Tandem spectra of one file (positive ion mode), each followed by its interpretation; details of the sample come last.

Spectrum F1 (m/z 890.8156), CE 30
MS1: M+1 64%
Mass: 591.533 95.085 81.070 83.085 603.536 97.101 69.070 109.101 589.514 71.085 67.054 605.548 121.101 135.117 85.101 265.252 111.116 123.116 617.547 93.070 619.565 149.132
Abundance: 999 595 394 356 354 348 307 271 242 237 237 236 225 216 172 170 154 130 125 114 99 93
annotation: [C38H71O4+] [C7H11+] [C6H9+] [C6H11+] - [C7H13+] [C5H9+] [C8H13+] - [C5H11+] [C5H7+] [C39H73O4+] [C9H13+] [C10H15+] [C6H13+] [C18H33O+] [C8H15+] [C9H15+] [C40H73O4+] [C7H9+] [C40H75O4+] [C11H17+]
Annotation?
triacylglycerol; TG 53:2; C56H104O6; [M+NH4]+. Only the total of carbons and double bonds is known. Eluted at 26.6 min.

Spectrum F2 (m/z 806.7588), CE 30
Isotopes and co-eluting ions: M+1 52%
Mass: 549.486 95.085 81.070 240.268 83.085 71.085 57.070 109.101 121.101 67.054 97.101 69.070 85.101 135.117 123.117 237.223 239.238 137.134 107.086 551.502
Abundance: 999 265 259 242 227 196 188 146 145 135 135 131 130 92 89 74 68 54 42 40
annotation: [C35H65O4+] [C7H11+] [C6H9+] [C16H34N+] [C6H11+] [C5H11+] [C4H9+] [C8H13+] [C9H13+] [C5H7+] [C7H13+] [C5H9+] [C6H13+] [C10H15+] [C9H15+] - - - [C8H11+] [C35H67O4+]
What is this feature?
Ion formula C51H100NO5+; adduct and structure open. Likely class: Glycerolipids. Estimated probability 0.99. Eluted at 26.5 min.

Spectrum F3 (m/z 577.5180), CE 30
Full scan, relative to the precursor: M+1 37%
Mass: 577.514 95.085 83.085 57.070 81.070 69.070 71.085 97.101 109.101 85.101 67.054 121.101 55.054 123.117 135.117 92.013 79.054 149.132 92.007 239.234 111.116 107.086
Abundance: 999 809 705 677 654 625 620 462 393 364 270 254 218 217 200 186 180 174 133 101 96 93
annotation: [C37H69O4+ precursor] [C7H11+] [C6H11+] [C4H9+] [C6H9+] [C5H9+] [C5H11+] [C7H13+] [C8H13+] [C6H13+] [C5H7+] [C9H13+] [C4H7+] [C9H15+] [C10H15+] - [C6H7+] [C11H17+] - - [C8H15+] [C8H11+]
Best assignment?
Ion formula C37H69O4+; adduct and structure open. Likely class: Glycerolipids. Estimated probability 1.00. Eluted at 26.6 min.

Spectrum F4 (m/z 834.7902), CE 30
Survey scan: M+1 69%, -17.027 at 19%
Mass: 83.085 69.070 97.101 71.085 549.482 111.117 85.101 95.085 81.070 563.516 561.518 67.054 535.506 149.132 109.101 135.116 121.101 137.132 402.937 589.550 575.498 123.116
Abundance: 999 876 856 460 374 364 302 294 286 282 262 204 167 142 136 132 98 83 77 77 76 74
annotation: [C6H11+] [C5H9+] [C7H13+] [C5H11+] - [C8H15+] [C6H13+] [C7H11+] [C6H9+] - - [C5H7+] [C35H67O3+] [C11H17+] [C8H13+] [C10H15+] [C9H13+] [C10H17+] - - - [C9H15+]
Best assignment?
C53H104NO5+; most likely C53H100O5 as [M+NH4]+. No structure assigned. Likely class: Glycerolipids. Estimated probability 0.94. Eluted at 26.6 min.

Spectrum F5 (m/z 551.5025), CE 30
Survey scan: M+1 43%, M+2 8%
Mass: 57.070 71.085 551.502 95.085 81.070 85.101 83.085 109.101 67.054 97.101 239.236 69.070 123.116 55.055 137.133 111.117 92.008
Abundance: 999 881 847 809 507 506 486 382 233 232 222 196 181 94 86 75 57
annotation: [C4H9+] [C5H11+] [C35H67O4+ precursor] [C7H11+] [C6H9+] [C6H13+] [C6H11+] [C8H13+] [C5H7+] [C7H13+] [C16H31O+] [C5H9+] [C9H15+] [C4H7+] [C10H17+] [C8H15+] -
What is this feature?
Ion formula C35H67O4+; adduct and structure open. Likely class: Glycerolipids. Estimated probability 1.00. Eluted at 26.4 min.

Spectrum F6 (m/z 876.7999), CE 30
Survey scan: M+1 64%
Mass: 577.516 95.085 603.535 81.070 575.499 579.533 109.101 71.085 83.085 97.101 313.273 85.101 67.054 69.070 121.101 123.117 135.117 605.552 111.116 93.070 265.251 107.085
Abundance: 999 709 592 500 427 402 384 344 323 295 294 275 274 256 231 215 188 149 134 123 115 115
annotation: [C37H69O4+] [C7H11+] [C39H71O4+] [C6H9+] - [C37H71O4+] [C8H13+] [C5H11+] [C6H11+] [C7H13+] [C19H37O3+] [C6H13+] [C5H7+] [C5H9+] [C9H13+] [C9H15+] [C10H15+] - [C8H15+] [C7H9+] [C18H33O+] [C8H11+]
Best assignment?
[M+NH4]+ of TG 52:2, C55H102O6 (rule-based lipid annotation). Eluted at 26.4 min.

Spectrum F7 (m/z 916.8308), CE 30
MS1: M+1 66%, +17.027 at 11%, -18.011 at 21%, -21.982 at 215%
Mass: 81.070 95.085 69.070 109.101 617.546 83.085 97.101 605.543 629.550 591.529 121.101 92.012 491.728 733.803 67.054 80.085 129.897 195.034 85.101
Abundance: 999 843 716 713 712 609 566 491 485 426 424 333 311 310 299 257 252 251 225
annotation: [C6H9+] [C7H11+] [C5H9+] [C8H13+] - [C6H11+] [C7H13+] - [C41H73O4+] - [C9H13+] - - - [C5H7+] - - - [C6H13+]
Identity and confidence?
Ion formula C58H110NO6+; adduct and structure open. Likely class: Glycerolipids. Estimated probability 1.00. Eluted at 26.7 min.

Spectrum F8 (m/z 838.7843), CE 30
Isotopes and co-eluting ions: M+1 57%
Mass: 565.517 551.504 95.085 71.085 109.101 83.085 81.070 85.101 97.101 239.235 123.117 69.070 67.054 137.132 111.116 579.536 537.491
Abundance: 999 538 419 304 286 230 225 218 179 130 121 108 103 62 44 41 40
annotation: [C36H69O4+] [C35H67O4+] [C7H11+] [C5H11+] [C8H13+] [C6H11+] [C6H9+] [C6H13+] [C7H13+] - [C9H15+] [C5H9+] [C5H7+] [C10H17+] [C8H15+] - -
What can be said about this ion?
[M+NH4]+ of TG 49:0, C52H100O6 (rule-based lipid annotation). Eluted at 26.5 min.

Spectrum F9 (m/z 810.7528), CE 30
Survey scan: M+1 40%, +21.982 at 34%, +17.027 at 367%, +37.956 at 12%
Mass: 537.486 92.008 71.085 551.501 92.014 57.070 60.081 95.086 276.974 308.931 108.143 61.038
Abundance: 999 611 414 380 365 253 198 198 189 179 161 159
annotation: [C34H65O4+] - [C5H11+] [C35H67O4+] - [C4H9+] - [C7H11+] - - - -
Identity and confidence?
Ion formula C50H100NO6+; adduct and structure open. Likely class: Glycerolipids. Estimated probability 1.00. Eluted at 26.5 min.

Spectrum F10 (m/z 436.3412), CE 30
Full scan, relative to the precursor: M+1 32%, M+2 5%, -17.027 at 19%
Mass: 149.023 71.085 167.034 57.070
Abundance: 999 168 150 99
annotation: [C8H5O3+] [C5H11+] [C8H7O4+] [C4H9+]
Identity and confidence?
C26H46NO4+; most likely C26H42O4 as [M+NH4]+. No structure assigned. Likely class: Benzene and substituted derivatives. Estimated probability 0.90. Eluted at 26.6 min.
Structure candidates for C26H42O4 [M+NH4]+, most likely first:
- Dinonyl phthalate, CCCCCCCCCOC(=O)c1ccccc1C(=O)OCCCCCCCCC, p=0.11
- Octyl decyl phthalate, CCCCCCCCCCOC(=O)c1ccccc1C(=O)OCCCCCCCC, p=0.05
- 1-O-heptyl 2-O-undecyl benzene-1,2-dicarboxylate, CCCCCCCCCCCOC(=O)c1ccccc1C(=O)OCCCCCCC, p=0.04
- bis(2-ethylheptyl) benzene-1,2-dicarboxylate, CCCCCC(CC)COC(=O)c1ccccc1C(=O)OCC(CC)CCCCC, p=0.03
- not listed, p=0.77

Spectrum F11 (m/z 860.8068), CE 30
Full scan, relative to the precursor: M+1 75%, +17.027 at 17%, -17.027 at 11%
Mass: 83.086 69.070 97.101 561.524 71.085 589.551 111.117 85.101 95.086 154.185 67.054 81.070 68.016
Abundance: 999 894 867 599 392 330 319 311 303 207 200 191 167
annotation: [C6H11+] [C5H9+] [C7H13+] [C37H69O3+] [C5H11+] - [C8H15+] [C6H13+] [C7H11+] - [C5H7+] [C6H9+] -
Identity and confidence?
C55H106NO5+; most likely C55H102O5 as [M+NH4]+. No structure assigned. Likely class: Glycerolipids. Estimated probability 0.96. Eluted at 26.6 min.

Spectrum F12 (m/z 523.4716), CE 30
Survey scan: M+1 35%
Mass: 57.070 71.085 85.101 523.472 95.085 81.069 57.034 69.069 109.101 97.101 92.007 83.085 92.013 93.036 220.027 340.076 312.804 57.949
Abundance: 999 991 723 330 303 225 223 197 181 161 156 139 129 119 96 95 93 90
annotation: [C4H9+] [C5H11+] [C6H13+] [C33H63O4+ precursor] [C7H11+] [C6H9+] [C3H5O+] [C5H9+] [C8H13+] [C7H13+] - [C6H11+] - - - - - -
Best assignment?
Ion formula C33H63O4+; adduct and structure open. Likely class: Glycerolipids. Estimated probability 1.00. Eluted at 26.5 min.

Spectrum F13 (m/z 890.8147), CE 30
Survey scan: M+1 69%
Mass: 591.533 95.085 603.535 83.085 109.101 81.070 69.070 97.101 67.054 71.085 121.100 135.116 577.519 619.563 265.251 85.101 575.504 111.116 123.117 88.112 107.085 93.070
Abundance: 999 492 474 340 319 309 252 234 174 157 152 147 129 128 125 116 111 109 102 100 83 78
annotation: [C38H71O4+] [C7H11+] [C39H71O4+] [C6H11+] [C8H13+] [C6H9+] [C5H9+] [C7H13+] [C5H7+] [C5H11+] [C9H13+] [C10H15+] [C37H69O4+] [C40H75O4+] [C18H33O+] [C6H13+] [C37H67O4+] [C8H15+] [C9H15+] [C5H14N+] [C8H11+] [C7H9+]
Identity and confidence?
Level 3: TG 53:2 | C56H104O6 | [M+NH4]+. Only the total of carbons and double bonds is known. Eluted at 26.4 min.

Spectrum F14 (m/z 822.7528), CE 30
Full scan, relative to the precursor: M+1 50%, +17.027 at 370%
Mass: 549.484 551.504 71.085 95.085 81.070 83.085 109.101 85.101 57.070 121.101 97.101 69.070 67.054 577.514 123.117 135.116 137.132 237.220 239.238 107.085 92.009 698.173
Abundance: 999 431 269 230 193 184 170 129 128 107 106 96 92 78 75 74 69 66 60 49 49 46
annotation: - - [C5H11+] [C7H11+] [C6H9+] [C6H11+] [C8H13+] [C6H13+] [C4H9+] [C9H13+] [C7H13+] [C5H9+] [C5H7+] - [C9H15+] [C10H15+] [C10H17+] [C16H29O+] - [C8H11+] - -
Annotation?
triacylglycerol; TG 48:1; C51H96O6; [M+NH4]+. Sum composition; the individual chains are not resolved. Eluted at 26.6 min.

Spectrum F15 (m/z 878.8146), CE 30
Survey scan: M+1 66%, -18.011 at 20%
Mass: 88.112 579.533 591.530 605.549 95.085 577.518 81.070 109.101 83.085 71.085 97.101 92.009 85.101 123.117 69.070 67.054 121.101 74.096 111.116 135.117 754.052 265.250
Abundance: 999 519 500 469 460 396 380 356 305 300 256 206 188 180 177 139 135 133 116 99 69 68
annotation: - [C37H71O4+] - [C39H73O4+] [C7H11+] [C37H69O4+] [C6H9+] [C8H13+] [C6H11+] [C5H11+] [C7H13+] - [C6H13+] [C9H15+] [C5H9+] [C5H7+] [C9H13+] - [C8H15+] [C10H15+] - -
What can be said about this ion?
Ion formula C55H108NO6+; adduct and structure open. Likely class: Glycerolipids. Estimated probability 0.99. Eluted at 26.7 min.

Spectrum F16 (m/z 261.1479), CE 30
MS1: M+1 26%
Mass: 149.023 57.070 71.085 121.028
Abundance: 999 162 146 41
annotation: [C8H5O3+ (C8H16 lost)] [C4H9+] [C5H11+ (C11H10O3 lost)] [C7H5O2+ (C9H16O lost)]
Identity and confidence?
Ion formula C16H21O3+; adduct and structure open. Likely class: Benzene and substituted derivatives. Estimated probability 1.00. Eluted at 26.6 min.

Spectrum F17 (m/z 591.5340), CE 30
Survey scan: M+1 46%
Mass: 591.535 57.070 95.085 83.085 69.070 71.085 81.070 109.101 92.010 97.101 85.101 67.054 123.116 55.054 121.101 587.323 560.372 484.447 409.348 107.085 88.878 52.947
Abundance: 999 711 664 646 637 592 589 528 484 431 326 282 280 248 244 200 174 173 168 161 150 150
annotation: [C38H71O4+ precursor] [C4H9+] [C7H11+] [C6H11+] [C5H9+] [C5H11+] [C6H9+] [C8H13+] - [C7H13+] [C6H13+] [C5H7+] [C9H15+] [C4H7+] [C9H13+] - - - - [C8H11+] - -
Best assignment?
Ion formula C38H71O4+; adduct and structure open. Likely class: Glycerolipids. Estimated probability 1.00. Eluted at 26.5 min.

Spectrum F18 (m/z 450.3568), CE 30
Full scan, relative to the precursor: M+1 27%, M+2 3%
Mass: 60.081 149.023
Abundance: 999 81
annotation: [C3H10N+] [C8H5O3+]
Best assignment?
Ion formula C27H48NO4+; adduct and structure open. Estimated probability 0.97. Eluted at 26.6 min.

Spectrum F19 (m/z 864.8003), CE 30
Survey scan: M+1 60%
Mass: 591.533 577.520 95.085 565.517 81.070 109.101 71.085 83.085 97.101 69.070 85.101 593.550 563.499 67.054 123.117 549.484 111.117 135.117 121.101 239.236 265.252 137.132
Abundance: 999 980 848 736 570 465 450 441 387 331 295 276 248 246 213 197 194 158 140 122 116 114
annotation: [C38H71O4+] - [C7H11+] [C36H69O4+] [C6H9+] [C8H13+] [C5H11+] [C6H11+] [C7H13+] [C5H9+] [C6H13+] [C38H73O4+] - [C5H7+] [C9H15+] - [C8H15+] [C10H15+] [C9H13+] [C16H31O+] [C18H33O+] [C10H17+]
Best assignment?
[M+NH4]+ of TG 51:1, C54H102O6 (rule-based lipid annotation). Eluted at 26.5 min.

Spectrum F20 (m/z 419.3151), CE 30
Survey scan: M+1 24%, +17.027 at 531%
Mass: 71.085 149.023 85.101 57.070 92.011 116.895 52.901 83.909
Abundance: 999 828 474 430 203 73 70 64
annotation: [C5H11+] [C8H5O3+] [C6H13+] [C4H9+] - - - -
Best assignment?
Ion formula C26H43O4+; adduct and structure open. Likely class: Benzene and substituted derivatives. Estimated probability 1.00. Eluted at 26.6 min.

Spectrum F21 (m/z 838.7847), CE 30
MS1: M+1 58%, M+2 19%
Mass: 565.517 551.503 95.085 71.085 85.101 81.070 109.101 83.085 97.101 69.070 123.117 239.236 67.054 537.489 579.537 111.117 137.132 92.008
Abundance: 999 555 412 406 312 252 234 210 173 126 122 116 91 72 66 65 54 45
annotation: [C36H69O4+] [C35H67O4+] [C7H11+] [C5H11+] [C6H13+] [C6H9+] [C8H13+] [C6H11+] [C7H13+] [C5H9+] [C9H15+] [C16H31O+] [C5H7+] - - [C8H15+] [C10H17+] -
Annotation?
[M+NH4]+ of TG 49:0, C52H100O6 (rule-based lipid annotation). Sum composition; the individual chains are not resolved. Eluted at 26.6 min.

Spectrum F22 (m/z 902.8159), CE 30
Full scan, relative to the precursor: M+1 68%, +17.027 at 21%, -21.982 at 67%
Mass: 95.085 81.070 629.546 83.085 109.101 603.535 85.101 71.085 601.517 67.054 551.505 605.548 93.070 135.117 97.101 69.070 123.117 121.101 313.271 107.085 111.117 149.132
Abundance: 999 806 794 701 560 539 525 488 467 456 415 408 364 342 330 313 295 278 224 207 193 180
annotation: [C7H11+] [C6H9+] - [C6H11+] [C8H13+] [C39H71O4+] [C6H13+] [C5H11+] [C39H69O4+] [C5H7+] - [C39H73O4+] [C7H9+] [C10H15+] [C7H13+] [C5H9+] [C9H15+] [C9H13+] - [C8H11+] [C8H15+] [C11H17+]
What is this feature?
Level 3: TG 54:3 | C57H104O6 | [M+NH4]+. Eluted at 26.5 min.

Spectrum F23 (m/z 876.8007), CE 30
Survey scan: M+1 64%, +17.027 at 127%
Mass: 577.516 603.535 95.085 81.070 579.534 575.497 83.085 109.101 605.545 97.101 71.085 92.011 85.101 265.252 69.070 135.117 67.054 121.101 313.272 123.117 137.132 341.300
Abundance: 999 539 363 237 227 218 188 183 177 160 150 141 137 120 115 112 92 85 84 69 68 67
annotation: [C37H69O4+] [C39H71O4+] [C7H11+] [C6H9+] [C37H71O4+] - [C6H11+] [C8H13+] - [C7H13+] [C5H11+] - [C6H13+] [C18H33O+] [C5H9+] [C10H15+] [C5H7+] [C9H13+] [C19H37O3+] [C9H15+] [C10H17+] -
Best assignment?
Lipid: TG 52:2 (C55H102O6, [M+NH4]+). Only the total of carbons and double bonds is known. Eluted at 26.6 min.

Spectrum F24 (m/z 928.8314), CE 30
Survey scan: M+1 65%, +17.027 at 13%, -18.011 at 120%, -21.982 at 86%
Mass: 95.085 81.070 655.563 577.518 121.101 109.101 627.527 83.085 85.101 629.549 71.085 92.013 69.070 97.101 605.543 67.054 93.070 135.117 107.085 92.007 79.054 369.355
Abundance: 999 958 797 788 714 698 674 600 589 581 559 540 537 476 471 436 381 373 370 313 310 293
annotation: [C7H11+] [C6H9+] [C43H75O4+] [C37H69O4+] [C9H13+] [C8H13+] - [C6H11+] [C6H13+] [C41H73O4+] [C5H11+] - [C5H9+] [C7H13+] - [C5H7+] [C7H9+] [C10H15+] [C8H11+] - [C6H7+] -
Best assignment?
Ion formula C59H110NO6+; adduct and structure open. Likely class: Glycerolipids. Estimated probability 0.99. Eluted at 26.5 min.

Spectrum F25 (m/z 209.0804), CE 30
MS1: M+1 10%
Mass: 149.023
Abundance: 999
annotation: [C8H5O3+ (C3H8O lost)]
Best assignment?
C11H13O4+; most likely C11H12O4 as [M+H]+. No structure assigned. Likely class: Benzene and substituted derivatives. Estimated probability 1.00. Eluted at 26.4 min.
Structure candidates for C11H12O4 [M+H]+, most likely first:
- 2-propoxycarbonylbenzoic acid, CCCOC(=O)c1ccccc1C(=O)O, p=0.27
- not listed, p=0.73

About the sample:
Organism: Mus musculus
Instrument: Thermo Q Exactive Orbitrap
Strain: 3T3-L1
Dose: 100 uM
Material: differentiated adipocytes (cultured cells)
Time: 96 h
Treatment: even-chain fatty acid mix (FA 16:0, FA 16:1(9Z))
Genotype: wild type
Data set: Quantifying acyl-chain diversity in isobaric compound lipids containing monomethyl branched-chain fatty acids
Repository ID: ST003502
